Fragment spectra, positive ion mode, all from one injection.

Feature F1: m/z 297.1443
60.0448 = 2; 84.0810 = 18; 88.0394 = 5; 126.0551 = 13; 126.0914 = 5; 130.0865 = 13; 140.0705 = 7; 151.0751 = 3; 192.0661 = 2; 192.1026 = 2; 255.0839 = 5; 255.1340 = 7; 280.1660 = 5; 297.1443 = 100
Ion C14H21N2O5+, likely [M+H]+ of C14H20N2O5; structure open. Estimated probability 0.91. RT 1.7 min.
Chance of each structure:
  CC(=O)NC(CCCCn1ccc(=O)c(O)c1C)C(=O)O as [M+H]+ (in silico) (0.07)
  CC(=O)NC(CCCC[n+]1cc(O)cc(CO)c1)C(=O)O as [M]+ (0.06)
  CC(=O)NC(CCCCn1cc(O)c(=O)cc1C)C(=O)O as [M+H]+ (in silico) (0.05)
  none of these (0.82)
Fragment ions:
  297.1443 = C14H21N2O5+ precursor
  255.1340 = C12H19N2O4+ (C2H2O lost)
  192.1026 = C11H14NO2+
  192.0661 = C10H10NO3+
  151.0751 = C9H11O2+
  140.0705 = C7H10NO2+
  130.0865 = C6H12NO2+
  126.0914 = C7H12NO+
  126.0551 = C6H8NO2+
  88.0394 = C3H6NO2+
  84.0810 = C5H10N+
  60.0448 = C2H6NO+

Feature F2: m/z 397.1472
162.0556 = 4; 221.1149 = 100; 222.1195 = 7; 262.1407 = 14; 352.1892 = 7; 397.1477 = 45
Ion C17H26NaO9+, likely [M+Na]+ of C17H26O9; structure open. Estimated probability 0.96. RT 1.8 min.
Fragment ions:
  397.1477 = C17H26NaO9+ precursor
  221.1149 = C11H18NaO3+

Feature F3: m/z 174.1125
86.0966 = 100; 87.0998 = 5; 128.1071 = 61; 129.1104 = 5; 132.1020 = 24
[M+H]+ of N-acetyl-l-leucine (C8H15NO3); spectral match. CC(=O)NC(CC(C)C)C(=O)O Ambiguous: N-Acetyl-D-allo-isoleucine (CCC(C)C(NC(C)=O)C(=O)O) fits too. (Organic acids and derivatives / Carboxylic acids and derivatives). RT 1.8 min.
Fragment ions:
  132.1020 = C6H14NO2+ (C2H2O lost)
  128.1071 = C7H14NO+ (CH2O2 lost)
  86.0966 = C5H12N+ (C3H4O3 lost)

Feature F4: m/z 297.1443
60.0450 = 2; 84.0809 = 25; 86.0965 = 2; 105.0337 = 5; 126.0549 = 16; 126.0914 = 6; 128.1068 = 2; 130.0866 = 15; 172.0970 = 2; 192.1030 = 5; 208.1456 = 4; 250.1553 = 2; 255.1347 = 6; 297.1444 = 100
Ion C14H21N2O5+, likely [M+H]+ of C14H20N2O5; structure open. Estimated probability 0.93. RT 1.8 min.
Chance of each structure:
  CC(=O)NC(CCCCn1ccc(=O)c(O)c1C)C(=O)O as [M+H]+ (in silico) (0.07)
  CC(=O)NC(CCCC[n+]1cc(O)cc(CO)c1)C(=O)O as [M]+ (0.06)
  CC(=O)NC(CCCCn1cc(O)c(=O)cc1C)C(=O)O as [M+H]+ (in silico) (0.05)
  none of these (0.82)
Fragment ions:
  297.1444 = C14H21N2O5+ precursor
  255.1347 = C12H19N2O4+ (C2H2O lost)
  208.1456 = C13H20O2+•
  192.1030 = C11H14NO2+
  172.0970 = C8H14NO3+
  130.0866 = C6H12NO2+
  128.1068 = C7H14NO+
  126.0914 = C7H12NO+
  126.0549 = C6H8NO2+
  105.0337 = C7H5O+
  86.0965 = C5H12N+
  84.0809 = C5H10N+
  60.0450 = C2H6NO+

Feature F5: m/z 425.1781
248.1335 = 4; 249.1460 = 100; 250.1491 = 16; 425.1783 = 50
Ion C19H30NaO9+, likely [M+Na]+ of C19H30O9; structure open. Estimated probability 0.94. RT 2.2 min.
Fragment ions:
  425.1783 = C19H30NaO9+ precursor
  249.1460 = C13H22NaO3+

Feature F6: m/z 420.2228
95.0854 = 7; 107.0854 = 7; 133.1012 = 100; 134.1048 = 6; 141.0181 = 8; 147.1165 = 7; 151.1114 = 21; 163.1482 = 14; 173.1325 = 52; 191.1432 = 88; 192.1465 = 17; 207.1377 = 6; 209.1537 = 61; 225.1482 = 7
Ion C19H34NO9+, likely [M+NH4]+ of C19H30O9; structure open. Estimated probability 0.94. RT 2.2 min.
Fragment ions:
  225.1482 = C13H21O3+
  209.1537 = C13H21O2+
  207.1377 = C13H19O2+
  191.1432 = C13H19O+
  173.1325 = C13H17+
  163.1482 = C12H19+
  151.1114 = C10H15O+
  147.1165 = C11H15+
  141.0181 = C6H5O4+
  133.1012 = C10H13+
  107.0854 = C8H11+
  95.0854 = C7H11+

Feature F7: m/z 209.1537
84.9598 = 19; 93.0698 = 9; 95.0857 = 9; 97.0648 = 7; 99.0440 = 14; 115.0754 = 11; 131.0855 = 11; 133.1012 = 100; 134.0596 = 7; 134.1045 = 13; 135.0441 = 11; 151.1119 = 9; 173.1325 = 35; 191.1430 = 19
Composition C13H21O2+; not identified further. Estimated probability 1.00. RT 2.4 min.
Fragment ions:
  191.1430 = C13H19O+ (H2O lost)
  173.1325 = C13H17+ (2 H2O lost)
  151.1119 = C10H15O+ (C3H6O lost)
  133.1012 = C10H13+ (C3H8O2 lost)
  131.0855 = C10H11+ (C3H10O2 lost)
  115.0754 = C6H11O2+ (C7H10 lost)
  99.0440 = C5H7O2+
  97.0648 = C6H9O+
  95.0857 = C7H11+
  93.0698 = C7H9+

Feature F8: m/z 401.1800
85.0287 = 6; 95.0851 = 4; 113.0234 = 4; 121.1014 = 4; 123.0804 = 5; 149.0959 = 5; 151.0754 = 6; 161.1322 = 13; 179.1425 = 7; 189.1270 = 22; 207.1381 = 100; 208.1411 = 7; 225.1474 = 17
Composition C19H29O9+; not identified further. Estimated probability 1.00. RT 2.4 min.
Fragment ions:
  207.1381 = C13H19O2+
  189.1270 = C13H17O+
  179.1425 = C12H19O+
  161.1322 = C12H17+
  151.0754 = C9H11O2+
  149.0959 = C10H13O+
  123.0804 = C8H11O+
  121.1014 = C9H13+
  113.0234 = C5H5O3+
  95.0851 = C7H11+
  85.0287 = C4H5O2+

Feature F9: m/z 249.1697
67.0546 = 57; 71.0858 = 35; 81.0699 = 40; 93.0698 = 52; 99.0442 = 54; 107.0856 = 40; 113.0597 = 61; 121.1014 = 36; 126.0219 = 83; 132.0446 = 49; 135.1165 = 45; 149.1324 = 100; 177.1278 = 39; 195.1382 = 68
Ion C12H25O5+, likely [M+H]+ of C12H24O5; structure open. Estimated probability 0.99. RT 2.4 min.
Fragment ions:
  195.1382 = C12H19O2+ (3 H2O lost)
  177.1278 = C12H17O+ (H8O4 lost)
  149.1324 = C11H17+
  135.1165 = C10H15+
  121.1014 = C9H13+
  113.0597 = C6H9O2+
  107.0856 = C8H11+
  99.0442 = C5H7O2+
  93.0698 = C7H9+
  81.0699 = C6H9+
  71.0858 = C5H11+
  67.0546 = C5H7+

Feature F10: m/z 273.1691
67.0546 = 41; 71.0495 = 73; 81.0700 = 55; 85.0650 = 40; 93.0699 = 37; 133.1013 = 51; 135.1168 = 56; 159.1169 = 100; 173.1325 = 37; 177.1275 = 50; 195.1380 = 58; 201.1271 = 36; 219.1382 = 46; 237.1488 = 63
Ion C14H25O5+, likely [M+H]+ of C14H24O5; structure open. Estimated probability 0.84. RT 2.6 min.
Chance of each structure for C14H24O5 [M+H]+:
  8-[5-(carboxymethyl)oxolan-2-yl]octanoic acid, O=C(O)CCCCCCCC1CCC(CC(=O)O)O1 (0.18)
  none of these (0.82)
Fragment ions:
  237.1488 = C14H21O3+ (2 H2O lost)
  219.1382 = C14H19O2+ (3 H2O lost)
  201.1271 = C14H17O+ (H8O4 lost)
  195.1380 = C12H19O2+ (C2H6O3 lost)
  177.1275 = C12H17O+ (C2H8O4 lost)
  173.1325 = C13H17+
  159.1169 = C12H15+
  135.1168 = C10H15+
  133.1013 = C10H13+
  93.0699 = C7H9+
  85.0650 = C5H9O+
  81.0700 = C6H9+
  71.0495 = C4H7O+
  67.0546 = C5H7+

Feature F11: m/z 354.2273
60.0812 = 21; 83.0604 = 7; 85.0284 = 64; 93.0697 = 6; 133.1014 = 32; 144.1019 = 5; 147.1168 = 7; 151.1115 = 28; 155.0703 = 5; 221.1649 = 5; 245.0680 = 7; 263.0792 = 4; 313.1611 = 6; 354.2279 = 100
[M+H]+ of CAR 12:3;O, C19H31NO5 (rule-based lipid annotation). The places of the oxygens and of any double bond are not determined. RT 2.7 min.
Fragment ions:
  354.2279 = C19H32NO5+ precursor
  155.0703 = C8H11O3+
  151.1115 = C10H15O+
  147.1168 = C11H15+
  144.1019 = C7H14NO2+
  133.1014 = C10H13+
  93.0697 = C7H9+
  85.0284 = C4H5O2+
  60.0812 = C3H10N+

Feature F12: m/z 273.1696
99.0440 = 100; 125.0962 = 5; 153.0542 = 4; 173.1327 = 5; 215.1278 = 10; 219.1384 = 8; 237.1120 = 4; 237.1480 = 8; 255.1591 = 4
Ion formula probably C14H25O5+. Estimated probability 0.83. RT 2.8 min.
Fragment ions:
  255.1591 = C14H23O4+ (H2O lost)
  237.1480 = C14H21O3+ (2 H2O lost)
  219.1384 = C14H19O2+ (3 H2O lost)
  215.1278 = C11H19O4+ (C3H6O lost)
  173.1327 = C13H17+
  125.0962 = C8H13O+
  99.0440 = C5H7O2+

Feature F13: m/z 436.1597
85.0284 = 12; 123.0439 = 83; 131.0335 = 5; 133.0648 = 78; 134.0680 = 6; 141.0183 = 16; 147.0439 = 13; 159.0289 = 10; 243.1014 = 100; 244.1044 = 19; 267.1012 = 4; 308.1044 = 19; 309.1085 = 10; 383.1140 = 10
Ion C21H26NO9+, likely [M+NH4]+ of C21H22O9; structure open. Class: Isoflavonoids. Estimated probability 0.96. RT 2.9 min.
Chance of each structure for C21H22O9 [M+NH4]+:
  Equol 7-O-glucuronide, O=C(O)C1OC(Oc2ccc3c(c2)OCC(c2ccc(O)cc2)C3)C(O)C(O)C1O (0.27)
  Equol 4'-O-glucuronide, O=C(O)C1OC(Oc2ccc(C3COc4cc(O)ccc4C3)cc2)C(O)C(O)C1O (0.09)
  none of these (0.64)
Fragment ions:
  383.1140 = C21H19O7+ (2 H2O + NH3 lost)
  308.1044 = C19H16O4+•
  267.1012 = C17H15O3+
  243.1014 = C15H15O3+
  159.0289 = C6H7O5+
  147.0439 = C9H7O2+
  141.0183 = C6H5O4+
  133.0648 = C9H9O+
  131.0335 = C5H7O4+
  123.0439 = C7H7O2+
  85.0284 = C4H5O2+

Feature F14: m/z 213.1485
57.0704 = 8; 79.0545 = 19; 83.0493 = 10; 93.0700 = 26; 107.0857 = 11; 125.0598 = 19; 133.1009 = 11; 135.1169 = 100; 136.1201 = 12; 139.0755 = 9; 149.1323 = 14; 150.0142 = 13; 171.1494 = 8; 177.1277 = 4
Ion C12H21O3+, likely [M+H]+ of C12H20O3; structure open. Estimated probability 0.93. RT 3.2 min.
Chance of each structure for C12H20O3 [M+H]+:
  cucurbic acid, CCC=CCC1C(O)CCC1CC(=O)O (0.49)
  CCC=CCC1CCC(O)C1CC(=O)O (0.04)
  CCCCCC12OC(=O)CC1CCC2O (0.03)
  none of these (0.44)
Fragment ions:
  177.1277 = C12H17O+ (2 H2O lost)
  149.1323 = C11H17+ (CH2O2 + H2O lost)
  139.0755 = C8H11O2+ (C4H10O lost)
  135.1169 = C10H15+ (C2H6O3 lost)
  133.1009 = C10H13+ (C2H8O3 lost)
  125.0598 = C7H9O2+ (C5H12O lost)
  107.0857 = C8H11+
  93.0700 = C7H9+
  83.0493 = C5H7O+
  79.0545 = C6H7+
  57.0704 = C4H9+

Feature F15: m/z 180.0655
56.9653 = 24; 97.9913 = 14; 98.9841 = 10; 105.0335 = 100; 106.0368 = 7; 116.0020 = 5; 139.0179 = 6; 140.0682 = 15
Composition C9H10NO3+; not identified further. Class: Benzene and substituted derivatives. Estimated probability 0.98. RT 3.4 min.
Fragment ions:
  105.0335 = C7H5O+ (C2H5NO2 lost)

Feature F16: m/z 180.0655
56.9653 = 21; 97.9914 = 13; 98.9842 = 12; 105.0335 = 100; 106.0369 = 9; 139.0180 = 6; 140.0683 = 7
Composition C9H10NO3+; not identified further. Class: Benzene and substituted derivatives. Estimated probability 0.98. RT 3.6 min.
Fragment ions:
  105.0335 = C7H5O+ (C2H5NO2 lost)

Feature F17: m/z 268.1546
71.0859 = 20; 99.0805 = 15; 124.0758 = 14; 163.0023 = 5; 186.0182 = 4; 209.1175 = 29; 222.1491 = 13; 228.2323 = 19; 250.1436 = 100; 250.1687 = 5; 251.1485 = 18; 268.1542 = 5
Composition C14H22NO4+; not identified further. Estimated probability 0.97. RT 3.7 min.
Chance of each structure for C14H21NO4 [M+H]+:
  O=C(O)CCCCCN1C(=O)C2CCCCC2C1=O (0.14)
  none of these (0.86)
Fragment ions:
  268.1542 = C14H22NO4+ precursor
  250.1436 = C14H20NO3+ (H2O lost)
  222.1491 = C13H20NO2+ (CH2O2 lost)
  209.1175 = C12H17O3+ (C2H5NO lost)
  124.0758 = C7H10NO+
  99.0805 = C6H11O+
  71.0859 = C5H11+

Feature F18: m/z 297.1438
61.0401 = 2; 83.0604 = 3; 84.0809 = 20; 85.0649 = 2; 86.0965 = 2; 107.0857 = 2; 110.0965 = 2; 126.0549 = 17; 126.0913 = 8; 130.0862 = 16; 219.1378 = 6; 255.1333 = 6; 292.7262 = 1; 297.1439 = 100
Ion C14H21N2O5+, likely [M+H]+ of C14H20N2O5; structure open. Class: Carboxylic acids and derivatives. Estimated probability 0.95. RT 3.7 min.
Chance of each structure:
  CC(=O)NC(CCCCn1ccc(=O)c(O)c1C)C(=O)O as [M+H]+ (in silico) (0.07)
  CC(=O)NC(CCCC[n+]1cc(O)cc(CO)c1)C(=O)O as [M]+ (0.06)
  CC(=O)NC(CCCCn1cc(O)c(=O)cc1C)C(=O)O as [M+H]+ (in silico) (0.05)
  none of these (0.82)
Fragment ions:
  297.1439 = C14H21N2O5+ precursor
  255.1333 = C12H19N2O4+ (C2H2O lost)
  130.0862 = C6H12NO2+
  126.0913 = C7H12NO+
  126.0549 = C6H8NO2+
  110.0965 = C7H12N+
  107.0857 = C8H11+
  86.0965 = C5H12N+
  85.0649 = C5H9O+
  84.0809 = C5H10N+
  83.0604 = C4H7N2+

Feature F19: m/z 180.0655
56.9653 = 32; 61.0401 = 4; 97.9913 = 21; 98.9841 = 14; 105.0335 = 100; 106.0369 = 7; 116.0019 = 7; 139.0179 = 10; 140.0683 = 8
Composition C9H10NO3+; not identified further. Class: Benzene and substituted derivatives. Estimated probability 0.98. RT 3.8 min.
Fragment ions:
  105.0335 = C7H5O+ (C2H5NO2 lost)

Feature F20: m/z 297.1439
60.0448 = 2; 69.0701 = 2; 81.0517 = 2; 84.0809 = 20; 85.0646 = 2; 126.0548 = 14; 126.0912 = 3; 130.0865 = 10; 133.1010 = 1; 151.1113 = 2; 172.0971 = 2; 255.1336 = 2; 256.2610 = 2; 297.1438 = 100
Ion C14H21N2O5+, likely [M+H]+ of C14H20N2O5; structure open. Class: Carboxylic acids and derivatives. Estimated probability 0.92. RT 3.9 min.
Chance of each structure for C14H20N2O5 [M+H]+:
  CC(=O)NC(CCCCn1cc(O)c(=O)cc1C)C(=O)O (in silico) (0.10)
  CC(=O)NC(CCCCn1ccc(=O)c(O)c1C)C(=O)O (in silico) (0.07)
  none of these (0.83)
Fragment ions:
  297.1438 = C14H21N2O5+ precursor
  255.1336 = C12H19N2O4+ (C2H2O lost)
  172.0971 = C8H14NO3+
  151.1113 = C10H15O+
  133.1010 = C10H13+
  130.0865 = C6H12NO2+
  126.0912 = C7H12NO+
  126.0548 = C6H8NO2+
  85.0646 = C5H9O+
  84.0809 = C5H10N+
  69.0701 = C5H9+
  60.0448 = C2H6NO+

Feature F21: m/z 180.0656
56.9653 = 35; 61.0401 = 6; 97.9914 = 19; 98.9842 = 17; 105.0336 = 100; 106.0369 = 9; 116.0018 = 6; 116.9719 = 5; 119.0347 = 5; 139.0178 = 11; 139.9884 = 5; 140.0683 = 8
Composition C9H10NO3+; not identified further. Class: Benzene and substituted derivatives. Estimated probability 0.98. RT 3.9 min.
Fragment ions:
  105.0336 = C7H5O+ (C2H5NO2 lost)

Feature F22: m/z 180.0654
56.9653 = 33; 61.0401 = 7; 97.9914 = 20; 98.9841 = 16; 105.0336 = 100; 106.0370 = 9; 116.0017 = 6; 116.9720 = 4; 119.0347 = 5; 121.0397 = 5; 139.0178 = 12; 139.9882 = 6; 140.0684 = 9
Composition C9H10NO3+; not identified further. Class: Benzene and substituted derivatives. Estimated probability 0.98. RT 4.1 min.
Fragment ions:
  105.0336 = C7H5O+ (C2H5NO2 lost)

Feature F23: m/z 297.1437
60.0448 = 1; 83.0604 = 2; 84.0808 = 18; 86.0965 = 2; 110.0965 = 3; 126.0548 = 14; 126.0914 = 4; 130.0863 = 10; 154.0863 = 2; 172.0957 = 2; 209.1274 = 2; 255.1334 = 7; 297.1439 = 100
Ion C14H21N2O5+, likely [M+H]+ of C14H20N2O5; structure open. Class: Carboxylic acids and derivatives. Estimated probability 0.96. RT 4.2 min.
Chance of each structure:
  CC(=O)NC(CCCCn1ccc(=O)c(O)c1C)C(=O)O as [M+H]+ (in silico) (0.07)
  CC(=O)NC(CCCC[n+]1cc(O)cc(CO)c1)C(=O)O as [M]+ (0.06)
  CC(=O)NC(CCCCn1cc(O)c(=O)cc1C)C(=O)O as [M+H]+ (in silico) (0.05)
  none of these (0.82)
Fragment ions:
  297.1439 = C14H21N2O5+ precursor
  255.1334 = C12H19N2O4+ (C2H2O lost)
  209.1274 = C11H17N2O2+ (C3H4O3 lost)
  154.0863 = C8H12NO2+
  130.0863 = C6H12NO2+
  126.0914 = C7H12NO+
  126.0548 = C6H8NO2+
  110.0965 = C7H12N+
  86.0965 = C5H12N+
  84.0808 = C5H10N+
  83.0604 = C4H7N2+
  60.0448 = C2H6NO+

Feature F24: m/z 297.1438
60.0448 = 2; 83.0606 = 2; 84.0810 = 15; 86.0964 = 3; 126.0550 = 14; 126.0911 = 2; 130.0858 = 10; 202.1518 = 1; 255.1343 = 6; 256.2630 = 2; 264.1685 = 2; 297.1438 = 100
Ion C14H21N2O5+, likely [M+H]+ of C14H20N2O5; structure open. Class: Carboxylic acids and derivatives. Estimated probability 0.96. RT 4.4 min.
Chance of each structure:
  CC(=O)NC(CCCCn1ccc(=O)c(O)c1C)C(=O)O as [M+H]+ (in silico) (0.07)
  CC(=O)NC(CCCC[n+]1cc(O)cc(CO)c1)C(=O)O as [M]+ (0.06)
  CC(=O)NC(CCCCn1cc(O)c(=O)cc1C)C(=O)O as [M+H]+ (in silico) (0.05)
  none of these (0.82)
Fragment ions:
  297.1438 = C14H21N2O5+ precursor
  255.1343 = C12H19N2O4+ (C2H2O lost)
  130.0858 = C6H12NO2+
  126.0911 = C7H12NO+
  126.0550 = C6H8NO2+
  86.0964 = C5H12N+
  84.0810 = C5H10N+
  83.0606 = C4H7N2+
  60.0448 = C2H6NO+

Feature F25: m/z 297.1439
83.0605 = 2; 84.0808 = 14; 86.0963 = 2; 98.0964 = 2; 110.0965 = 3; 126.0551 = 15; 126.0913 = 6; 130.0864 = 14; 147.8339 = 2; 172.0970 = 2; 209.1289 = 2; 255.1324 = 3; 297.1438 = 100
Ion C14H21N2O5+, likely [M+H]+ of C14H20N2O5; structure open. Estimated probability 0.96. RT 4.6 min.
Chance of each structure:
  CC(=O)NC(CCCCn1ccc(=O)c(O)c1C)C(=O)O as [M+H]+ (in silico) (0.07)
  CC(=O)NC(CCCC[n+]1cc(O)cc(CO)c1)C(=O)O as [M]+ (0.06)
  CC(=O)NC(CCCCn1cc(O)c(=O)cc1C)C(=O)O as [M+H]+ (in silico) (0.05)
  none of these (0.82)
Fragment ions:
  297.1438 = C14H21N2O5+ precursor
  209.1289 = C11H17N2O2+ (C3H4O3 lost)
  172.0970 = C8H14NO3+
  130.0864 = C6H12NO2+
  126.0913 = C7H12NO+
  126.0551 = C6H8NO2+
  110.0965 = C7H12N+
  98.0964 = C6H12N+
  86.0963 = C5H12N+
  84.0808 = C5H10N+
  83.0605 = C4H7N2+

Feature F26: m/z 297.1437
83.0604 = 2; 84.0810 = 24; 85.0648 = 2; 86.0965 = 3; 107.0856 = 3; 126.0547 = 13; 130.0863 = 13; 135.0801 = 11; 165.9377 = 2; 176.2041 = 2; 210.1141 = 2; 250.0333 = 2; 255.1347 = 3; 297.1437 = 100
Ion C14H21N2O5+, likely [M+H]+ of C14H20N2O5; structure open. Class: Carboxylic acids and derivatives. Estimated probability 0.92. RT 4.8 min.
Chance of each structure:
  CC(=O)NC(CCCCn1ccc(=O)c(O)c1C)C(=O)O as [M+H]+ (in silico) (0.07)
  CC(=O)NC(CCCC[n+]1cc(O)cc(CO)c1)C(=O)O as [M]+ (0.06)
  CC(=O)NC(CCCCn1cc(O)c(=O)cc1C)C(=O)O as [M+H]+ (in silico) (0.05)
  none of these (0.82)
Fragment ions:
  297.1437 = C14H21N2O5+ precursor
  255.1347 = C12H19N2O4+ (C2H2O lost)
  135.0801 = C9H11O+
  130.0863 = C6H12NO2+
  126.0547 = C6H8NO2+
  107.0856 = C8H11+
  86.0965 = C5H12N+
  85.0648 = C5H9O+
  84.0810 = C5H10N+
  83.0604 = C4H7N2+

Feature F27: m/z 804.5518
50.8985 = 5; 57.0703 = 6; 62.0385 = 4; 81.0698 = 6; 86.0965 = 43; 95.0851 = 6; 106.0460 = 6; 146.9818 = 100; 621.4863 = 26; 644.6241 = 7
Ion C44H80NNaO8P+, likely [M+Na]+ of C44H80NO8P; structure open. Class: Glycerophospholipids. Estimated probability 0.91. RT 5.0 min.
Fragment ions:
  146.9818 = C2H5NaO4P+
  95.0851 = C7H11+
  86.0965 = C5H12N+
  81.0698 = C6H9+
  57.0703 = C4H9+

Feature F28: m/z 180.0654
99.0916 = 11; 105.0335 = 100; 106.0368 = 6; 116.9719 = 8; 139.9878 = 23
Composition C9H10NO3+; not identified further. Class: Benzene and substituted derivatives. Estimated probability 0.96. RT 5.5 min.
Fragment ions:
  105.0335 = C7H5O+ (C2H5NO2 lost)

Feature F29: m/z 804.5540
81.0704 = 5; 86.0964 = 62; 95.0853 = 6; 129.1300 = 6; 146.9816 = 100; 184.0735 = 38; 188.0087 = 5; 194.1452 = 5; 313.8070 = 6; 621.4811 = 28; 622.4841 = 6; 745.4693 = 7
Ion C44H80NNaO8P+, likely [M+Na]+ of C44H80NO8P; structure open. Estimated probability 0.90. RT 5.5 min.
Fragment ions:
  188.0087 = C4H8NNaO4P+
  146.9816 = C2H5NaO4P+
  95.0853 = C7H11+
  86.0964 = C5H12N+
  81.0704 = C6H9+

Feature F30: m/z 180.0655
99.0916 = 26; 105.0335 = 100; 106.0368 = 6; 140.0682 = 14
Composition C9H10NO3+; not identified further. Class: Benzene and substituted derivatives. Estimated probability 0.98. RT 5.6 min.
Fragment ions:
  105.0335 = C7H5O+ (C2H5NO2 lost)

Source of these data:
Organism: Rattus norvegicus
MS platform: Q Exactive
Preparation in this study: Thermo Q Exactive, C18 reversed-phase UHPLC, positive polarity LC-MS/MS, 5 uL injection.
Material: urine
Method: C18 RP-UHPLC, Q Exactive, positive mode
MassIVE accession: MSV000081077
